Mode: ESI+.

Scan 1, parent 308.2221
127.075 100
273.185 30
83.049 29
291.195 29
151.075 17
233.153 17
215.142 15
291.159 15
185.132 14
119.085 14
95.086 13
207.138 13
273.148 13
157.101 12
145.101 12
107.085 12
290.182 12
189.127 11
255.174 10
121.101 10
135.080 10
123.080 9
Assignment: Composition C18H30NO3+; not identified further. It comes off at 505 s.
Assigned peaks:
83.049 C5H7O+
95.086 C7H11+
107.085 C8H11+
119.085 C9H11+ (C9H19NO3 lost)
127.075 C7H11O2+ (C11H19NO lost)
145.101 C11H13+ (C7H17NO3 lost)
151.075 C9H11O2+ (C9H19NO lost)
157.101 C12H13+ (C6H17NO3 lost)
189.127 C13H17O+ (C5H13NO2 lost)
207.138 C13H19O2+ (C5H11NO lost)
215.142 C15H19O+ (C3H11NO2 lost)
233.153 C15H21O2+ (C3H9NO lost)
255.174 C18H23O+ (2 H2O + NH3 lost)
273.185 C18H25O2+ (H2O + NH3 lost)
291.195 C18H27O3+ (NH3 lost)

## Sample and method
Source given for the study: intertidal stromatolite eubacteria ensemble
Instrument: Q Exactive
Preparation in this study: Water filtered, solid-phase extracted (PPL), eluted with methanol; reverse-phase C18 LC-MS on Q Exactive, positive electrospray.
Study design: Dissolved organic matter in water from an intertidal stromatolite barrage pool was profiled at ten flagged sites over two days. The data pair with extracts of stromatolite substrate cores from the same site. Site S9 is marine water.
Sample metadata: setting: stromatolite barrage pool; site: S8; material: pool water (dissolved organic matter); method: C18 reverse phase, positive ESI, Q Exactive
Dataset: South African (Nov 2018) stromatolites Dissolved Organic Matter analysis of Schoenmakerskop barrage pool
